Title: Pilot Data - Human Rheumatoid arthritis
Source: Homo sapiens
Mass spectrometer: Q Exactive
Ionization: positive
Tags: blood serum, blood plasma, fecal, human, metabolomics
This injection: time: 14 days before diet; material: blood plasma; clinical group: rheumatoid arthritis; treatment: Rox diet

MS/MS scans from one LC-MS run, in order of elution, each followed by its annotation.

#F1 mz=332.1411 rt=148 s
332.1410 | 100 precursor
288.1505 | 73 C16H19FN3O+ loss of CO2
245.1091 | 28 C14H14FN2O+ loss of C3H5NO2
231.0929 | 9
79.0143 | 6
Likely formula C17H18FN3O3 ([M+H]+, ion C17H19FN3O3+). Class: Quinolines and derivatives.

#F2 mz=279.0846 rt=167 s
279.0846 | 100 precursor
261.0743 | 59 C12H14NaO5+ loss of H2O
217.0825 | 5
195.7822 | 4
149.0236 | 20 C8H5O3+ loss of C4H11NaO3
80.9483 | 8
Likely formula C12H16O6 ([M+Na]+, ion C12H16NaO6+).

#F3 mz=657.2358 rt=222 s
541.3298 | 8
366.1401 | 9 C14H24NO10+
274.0927 | 13 C11H16NO7+
204.0868 | 37 C8H14NO5+
197.0458 | 9
193.9076 | 9
186.0764 | 12 C8H12NO4+
168.0660 | 34 C8H10NO3+
138.0552 | 100 C7H8NO2+
126.0553 | 9 C6H8NO2+
[M+H-H2O]+ of C25H42N2O19: 3'-SLN, CC(=O)NC1C(O)OC(CO)C(OC2OC(CO)C(O)C(OC3(C(=O)O)CC(O)C(NC(C)=O)C(C(O)C(O)CO)O3)C2O)C1O, or an isomer much like it. Class: Organooxygen compounds.
Possible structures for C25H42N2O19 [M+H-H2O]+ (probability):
- Adgggg, CC(=O)NC1C(O)CC(OC2C(O)C(CO)OC(OC3C(O)C(CO)OC(O)C3NC(C)=O)C2O)(C(=O)O)OC1C(O)C(O)CO (0.10)
- beta-Galp-(1->3)-[beta-Neup5Ac-(2->6)]-GalpNAc, CC(=O)NC1C(O)CC(OCC2OC(O)C(NC(C)=O)C(OC3OC(CO)C(O)C(O)C3O)C2O)(C(=O)O)OC1C(O)C(O)CO (0.09)
- 3'-SLN, CC(=O)NC1C(O)OC(CO)C(OC2OC(CO)C(O)C(OC3(C(=O)O)CC(O)C(NC(C)=O)C(C(O)C(O)CO)O3)C2O)C1O (0.08)
- CC(=O)NC1C(O)OC(COC2(C(=O)O)CC(O)C(NC(C)=O)C(C(O)C(O)CO)O2)C(OC2OC(CO)C(O)C(O)C2O)C1O (0.07)
- not listed (0.66)

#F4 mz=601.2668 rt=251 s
303.1350 | 11 C16H19N2O4+
301.1534 | 7
299.1393 | 100 C17H19N2O3+
285.1235 | 14 C16H17N2O3+
271.1460 | 6
255.1133 | 5 C15H15N2O2+
234.1008 | 5
188.0331 | 4
The ion is C33H37N4O7+. Class: Tetrapyrroles and derivatives.
